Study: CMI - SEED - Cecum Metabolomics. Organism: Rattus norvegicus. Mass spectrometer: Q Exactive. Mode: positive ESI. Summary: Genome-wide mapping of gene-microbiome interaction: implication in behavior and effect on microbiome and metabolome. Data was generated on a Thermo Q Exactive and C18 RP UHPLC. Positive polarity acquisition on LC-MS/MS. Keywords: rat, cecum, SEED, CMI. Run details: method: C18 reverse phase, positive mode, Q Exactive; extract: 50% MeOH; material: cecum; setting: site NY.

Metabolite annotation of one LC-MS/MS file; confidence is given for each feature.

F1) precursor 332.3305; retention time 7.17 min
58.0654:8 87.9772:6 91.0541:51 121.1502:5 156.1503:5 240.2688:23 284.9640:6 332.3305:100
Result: Benzyl-dimethyl-tetradecylammonium, CCCCCCCCCCCCCC[N+](C)(C)Cc1ccccc1 or a close isomer (C23H42N, [M]+). Class: Benzene and substituted derivatives.
Ranked candidates for C23H42N [M]+: Benzyl-dimethyl-tetradecylammonium, CCCCCCCCCCCCCC[N+](C)(C)Cc1ccccc1: 0.94 | other: 0.06
Peak assignments: 58.0654 = C3H8N+ | 91.0541 = C7H7+ | 240.2688 = C16H34N+ (loss of C7H8) | 332.3305 = C23H42N+ (precursor)

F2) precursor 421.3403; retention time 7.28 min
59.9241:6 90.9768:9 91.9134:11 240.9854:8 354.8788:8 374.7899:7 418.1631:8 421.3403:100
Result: No annotation.

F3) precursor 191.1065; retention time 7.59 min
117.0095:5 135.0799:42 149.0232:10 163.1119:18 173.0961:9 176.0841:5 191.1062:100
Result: Ion formula C12H15O2+; adduct and structure open.
Peak assignments: 135.0799 = C9H11O+ (loss of C3H4O) | 163.1119 = C11H15O+ (loss of CO) | 173.0961 = C12H13O+ (loss of H2O) | 191.1062 = C12H15O2+ (precursor)

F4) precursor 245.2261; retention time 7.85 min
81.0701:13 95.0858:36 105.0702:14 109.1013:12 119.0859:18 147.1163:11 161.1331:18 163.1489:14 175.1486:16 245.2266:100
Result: Ion formula C18H29+; adduct and structure open.
Ranked candidates for C18H30O [M+H-H2O]+: octadeca-7,9,12,15-tetraen-6-ol, CCC=CCC=CCC=CC=CC(O)CCCCC: 0.30 | octadeca-4,6,9,12-tetraen-3-ol, CCCCCC=CCC=CCC=CC=CC(O)CC: 0.11 | octadeca-6,10,12,15-tetraen-9-ol, CCC=CCC=CC=CC(O)CC=CCCCCC: 0.09 | octadeca-3,5,9,12-tetraen-7-ol, CCC=CC=CC(O)CC=CCC=CCCCCC: 0.06 | other: 0.44
Peak assignments: 81.0701 = C6H9+ | 95.0858 = C7H11+ | 105.0702 = C8H9+ | 109.1013 = C8H13+ | 119.0859 = C9H11+ | 147.1163 = C11H15+ (loss of C7H14) | 161.1331 = C12H17+ (loss of C6H12) | 163.1489 = C12H19+ (loss of C6H10) | 175.1486 = C13H19+ (loss of C5H10) | 245.2266 = C18H29+ (precursor)

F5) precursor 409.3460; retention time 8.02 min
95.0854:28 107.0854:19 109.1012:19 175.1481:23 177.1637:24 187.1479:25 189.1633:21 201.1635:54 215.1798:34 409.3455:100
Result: Ion formula C29H45O+; adduct and structure open.
Peak assignments: 95.0854 = C7H11+ | 107.0854 = C8H11+ | 109.1012 = C8H13+ | 175.1481 = C13H19+ | 177.1637 = C13H21+ | 187.1479 = C14H19+ | 189.1633 = C14H21+ | 201.1635 = C15H21+ | 215.1798 = C16H23+ | 409.3455 = C29H45O+ (precursor)

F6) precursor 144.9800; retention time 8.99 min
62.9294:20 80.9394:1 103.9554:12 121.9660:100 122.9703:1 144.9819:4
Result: No confident match or formula.

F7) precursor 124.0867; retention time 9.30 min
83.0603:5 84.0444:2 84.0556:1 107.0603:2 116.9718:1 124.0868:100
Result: Ion formula C6H10N3+; adduct and structure open. Class: Diazines.
Peak assignments: 83.0603 = C4H7N2+ (loss of C2H3N) | 84.0556 = C3H6N3+ (loss of C3H4) | 107.0603 = C6H7N2+ (loss of NH3) | 124.0868 = C6H10N3+ (precursor)

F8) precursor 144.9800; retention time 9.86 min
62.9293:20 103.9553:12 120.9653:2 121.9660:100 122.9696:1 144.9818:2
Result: Unknown.

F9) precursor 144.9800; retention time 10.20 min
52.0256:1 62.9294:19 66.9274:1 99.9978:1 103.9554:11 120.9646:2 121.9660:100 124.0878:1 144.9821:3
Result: Unknown.

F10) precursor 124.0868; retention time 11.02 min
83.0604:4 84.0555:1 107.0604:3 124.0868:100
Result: Ion formula C6H10N3+; adduct and structure open.
Peak assignments: 83.0604 = C4H7N2+ (loss of C2H3N) | 84.0555 = C3H6N3+ (loss of C3H4) | 107.0604 = C6H7N2+ (loss of NH3) | 124.0868 = C6H10N3+ (precursor)

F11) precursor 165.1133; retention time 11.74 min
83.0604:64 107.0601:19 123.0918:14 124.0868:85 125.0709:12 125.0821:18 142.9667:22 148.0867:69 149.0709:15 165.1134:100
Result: Ion formula C8H13N4+; adduct and structure open.
Peak assignments: 83.0604 = C4H7N2+ (loss of C4H6N2) | 107.0601 = C6H7N2+ (loss of C2H6N2) | 123.0918 = C7H11N2+ (loss of CH2N2) | 124.0868 = C6H10N3+ (loss of C2H3N) | 125.0821 = C5H9N4+ (loss of C3H4) | 148.0867 = C8H10N3+ (loss of NH3) | 165.1134 = C8H13N4+ (precursor)

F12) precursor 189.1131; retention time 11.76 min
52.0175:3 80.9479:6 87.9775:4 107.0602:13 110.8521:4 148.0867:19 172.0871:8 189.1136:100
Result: Ion formula C10H13N4+; adduct and structure open. Possibly formed in the source.
Peak assignments: 52.0175 = C3H2N+ | 107.0602 = C6H7N2+ (loss of C4H6N2) | 148.0867 = C8H10N3+ (loss of C2H3N) | 172.0871 = C10H10N3+ (loss of NH3) | 189.1136 = C10H13N4+ (precursor)

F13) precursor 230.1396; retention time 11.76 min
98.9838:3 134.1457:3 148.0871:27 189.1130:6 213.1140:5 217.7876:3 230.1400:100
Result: Ion formula C12H16N5+; adduct and structure open. Class: Diazines.
Peak assignments: 148.0871 = C8H10N3+ (loss of C4H6N2) | 189.1130 = C10H13N4+ (loss of C2H3N) | 213.1140 = C12H13N4+ (loss of NH3) | 230.1400 = C12H16N5+ (precursor)

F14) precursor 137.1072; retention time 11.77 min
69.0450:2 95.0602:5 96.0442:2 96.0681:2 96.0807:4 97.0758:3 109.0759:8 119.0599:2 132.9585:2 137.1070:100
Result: Ion formula C8H13N2+; adduct and structure open.
Peak assignments: 69.0450 = C3H5N2+ (loss of C5H8) | 95.0602 = C5H7N2+ (loss of C3H6) | 96.0807 = C6H10N+ (loss of C2H3N) | 97.0758 = C5H9N2+ (loss of C3H4) | 109.0759 = C6H9N2+ (loss of C2H4) | 137.1070 = C8H13N2+ (precursor)

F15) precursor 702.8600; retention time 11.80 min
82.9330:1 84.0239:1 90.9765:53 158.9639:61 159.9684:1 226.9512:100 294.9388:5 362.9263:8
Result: Unknown.

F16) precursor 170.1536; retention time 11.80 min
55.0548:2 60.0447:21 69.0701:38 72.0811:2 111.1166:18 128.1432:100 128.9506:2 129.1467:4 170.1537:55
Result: Ion formula C10H20NO+; adduct and structure open.
Peak assignments: 60.0447 = C2H6NO+ | 69.0701 = C5H9+ | 111.1166 = C8H15+ (loss of C2H5NO) | 128.1432 = C8H18N+ (loss of C2H2O) | 170.1537 = C10H20NO+ (precursor)

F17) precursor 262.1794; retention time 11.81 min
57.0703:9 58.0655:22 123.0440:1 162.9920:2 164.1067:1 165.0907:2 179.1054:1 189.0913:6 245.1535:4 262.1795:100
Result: Ion formula C16H24NO2+; adduct and structure open.
Peak assignments: 57.0703 = C4H9+ | 58.0655 = C3H8N+ | 123.0440 = C7H7O2+ | 164.1067 = C10H14NO+ (loss of C6H10O) | 165.0907 = C10H13O2+ (loss of C6H11N) | 189.0913 = C12H13O2+ (loss of C4H11N) | 245.1535 = C16H21O2+ (loss of NH3) | 262.1795 = C16H24NO2+ (precursor)

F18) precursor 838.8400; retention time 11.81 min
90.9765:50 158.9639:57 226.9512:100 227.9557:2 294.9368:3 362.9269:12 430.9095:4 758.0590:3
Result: No confident match or formula.

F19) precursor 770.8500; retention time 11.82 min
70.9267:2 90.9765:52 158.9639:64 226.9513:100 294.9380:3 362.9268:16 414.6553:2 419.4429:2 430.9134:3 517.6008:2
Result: Unassigned.

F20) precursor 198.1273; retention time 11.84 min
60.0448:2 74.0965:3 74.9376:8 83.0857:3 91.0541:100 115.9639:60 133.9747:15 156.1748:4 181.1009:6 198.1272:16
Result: Ion formula C14H16N+; adduct and structure open. Class: Benzene and substituted derivatives.
Peak assignments: 91.0541 = C7H7+ | 181.1009 = C14H13+ (loss of NH3) | 198.1272 = C14H16N+ (precursor)
